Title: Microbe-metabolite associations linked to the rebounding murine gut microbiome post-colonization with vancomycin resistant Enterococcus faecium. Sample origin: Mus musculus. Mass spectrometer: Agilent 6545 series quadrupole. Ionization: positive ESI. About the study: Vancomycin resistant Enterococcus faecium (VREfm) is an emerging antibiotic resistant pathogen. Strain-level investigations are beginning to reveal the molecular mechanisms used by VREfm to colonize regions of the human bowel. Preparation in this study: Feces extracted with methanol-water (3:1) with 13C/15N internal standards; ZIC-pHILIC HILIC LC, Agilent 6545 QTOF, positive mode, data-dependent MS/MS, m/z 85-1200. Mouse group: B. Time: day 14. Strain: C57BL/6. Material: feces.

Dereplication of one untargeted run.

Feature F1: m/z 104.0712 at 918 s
57.0332:999[C3H5O+] 58.0649:493[C3H8N+] 45.0331:284[C2H5O+] 59.0495:176[C3H7O+] 44.0491:166 41.0391:87[C3H5+] 59.0349:78 45.0554:70 59.0719:70 60.0800:55 104.0696:55[C4H10NO2+ (precursor)] 43.0155:40 77.0142:36 73.0636:35 44.9944:25
Interpretation: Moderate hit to 3-aminoisobutanoic acid, CC(CN)C(=O)O; C4H9NO2 as [M+H]+. The formula is firmer than the structure. Class: Carboxylic acids and derivatives.

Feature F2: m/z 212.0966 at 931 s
212.0955:999[C7H18NO4S+ (precursor)] 90.0914:386[C4H12NO+] 123.0108:367[C3H7O3S+] 72.0806:259[C4H10N+] 168.0691:194[C5H14NO3S+] 41.0383:122[C3H5+] 58.0650:113[C3H8N+] 59.0490:105[C3H7O+] 46.0649:54[C2H8N+] 88.0758:42[C4H10NO+] 45.0330:35[C2H5O+] 166.0534:11 130.1228:11 86.0961:10
Interpretation: The ion is C7H18NO4S+. Likely class: Organic sulfonic acids and derivatives.

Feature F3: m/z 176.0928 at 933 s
98.0598:999[C5H8NO+] 87.0439:742[C4H7O2+] 43.0174:233[C2H3O+] 70.0649:227[C4H8N+] 116.0706:218[C5H10NO2+] 45.0330:174[C2H5O+] 86.0600:48[C4H8NO+] 118.0862:47[C5H12NO2+] 69.0332:41[C4H5O+] 72.0447:31 114.0549:28 68.0491:23
Interpretation: The ion is C7H14NO4+. Likely class: Carboxylic acids and derivatives.

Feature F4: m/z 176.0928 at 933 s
45.0332:999[C2H5O+] 70.0651:783[C4H8N+] 43.0175:539[C2H3O+] 69.0334:509[C4H5O+] 41.0381:440[C3H5+] 87.0441:250[C4H7O2+] 43.0538:221[C3H7+] 68.0491:99[C4H6N+] 98.0598:83[C5H8NO+] 86.0589:51 58.0649:50[C3H8N+] 44.9965:46[CHO2+] 42.0338:37
Interpretation: Likely formula C7H13NO4 ([M+H]+, ion C7H14NO4+).
Chance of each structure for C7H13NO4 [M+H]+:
- 0.22 Spermidic acid, O=C(O)CCCNCCC(=O)O
- 0.03 4-[(2-methoxyacetyl)amino]butanoic acid, COCC(=O)NCCCC(=O)O
- 0.75 none of these

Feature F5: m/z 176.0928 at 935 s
45.0331:999[C2H5O+] 70.0650:699[C4H8N+] 69.0332:539[C4H5O+] 43.0175:512[C2H3O+] 41.0382:414[C3H5+] 43.0538:219[C3H7+] 87.0440:165[C4H7O2+] 68.0493:121[C4H6N+] 98.0594:91[C5H8NO+] 86.0598:51[C4H8NO+] 44.9963:44[CHO2+] 58.0640:41 59.0716:25
Interpretation: Likely formula C7H13NO4 ([M+H]+, ion C7H14NO4+).
Chance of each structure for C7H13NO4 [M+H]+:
- 0.22 Spermidic acid, O=C(O)CCCNCCC(=O)O
- 0.03 4-[(2-methoxyacetyl)amino]butanoic acid, COCC(=O)NCCCC(=O)O
- 0.75 none of these

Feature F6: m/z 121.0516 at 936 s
121.0509:999[C5H5N4+ (precursor)] 94.0398:483[C4H4N3+] 67.0287:117[C3H3N2+] 52.0178:34[C3H2N+] 43.0282:11
Interpretation: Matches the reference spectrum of Purine. Formula C5H4N4, ion [M+H]+, structure c1ncc2nc[nH]c2n1.

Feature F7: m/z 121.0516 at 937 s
67.0290:999[C3H3N2+] 40.0178:393[C2H2N+] 94.0399:239[C4H4N3+] 52.0177:200[C3H2N+] 121.0508:43[C5H5N4+ (precursor)] 43.0288:39
Interpretation: Purine, C5H4N4, [M+H]+, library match (level 2). SMILES c1ncc2nc[nH]c2n1

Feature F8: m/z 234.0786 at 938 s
234.0771:999[C7H17NNaO4S+ (precursor)] 144.9929:692[C3H6NaO3S+] 112.0732:170[C4H11NNaO+]
Interpretation: Likely formula C7H17NO4S ([M+Na]+, ion C7H17NNaO4S+). Likely class: Organic sulfonic acids and derivatives.
Chance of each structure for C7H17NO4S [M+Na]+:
- 0.54 C[N+](C)(CCO)CCCS(=O)(=O)[O-]
- 0.46 none of these

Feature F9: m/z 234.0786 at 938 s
144.9930:999[C3H6NaO3S+] 112.0734:206[C4H11NNaO+] 234.0782:174[C7H17NNaO4S+ (precursor)] 86.0599:39 44.0483:21
Interpretation: Likely formula C7H17NO4S ([M+Na]+, ion C7H17NNaO4S+). Likely class: Organic sulfonic acids and derivatives.
Chance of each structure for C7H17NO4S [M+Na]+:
- 0.32 C[N+](C)(CCO)CCCS(=O)(=O)[O-]
- 0.68 none of these

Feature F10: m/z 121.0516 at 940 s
121.0508:999[C5H5N4+ (precursor)] 94.0398:453[C4H4N3+] 67.0289:112[C3H3N2+] 52.0176:36[C3H2N+] 43.0289:18
Interpretation: Neutral formula C5H4N4 ([M+H]+); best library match Purine, SMILES c1ncnc2[nH]cnc12.

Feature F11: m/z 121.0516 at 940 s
67.0289:999[C3H3N2+] 40.0177:432[C2H2N+] 94.0400:295[C4H4N3+] 52.0180:197[C3H2N+] 121.0507:68[C5H5N4+ (precursor)] 77.0130:29 43.0288:29
Interpretation: [M+H]+ of Purine (C5H4N4); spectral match. c1ncc2nc[nH]c2n1. Belongs to Organoheterocyclic compounds / Imidazopyrimidines.

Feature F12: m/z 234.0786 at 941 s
234.0773:999[C7H17NNaO4S+ (precursor)] 144.9929:692[C3H6NaO3S+] 112.0731:156[C4H11NNaO+]
Interpretation: Likely formula C7H17NO4S ([M+Na]+, ion C7H17NNaO4S+). Likely class: Organic sulfonic acids and derivatives.
Chance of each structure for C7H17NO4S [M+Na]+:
- 0.54 C[N+](C)(CCO)CCCS(=O)(=O)[O-]
- 0.46 none of these
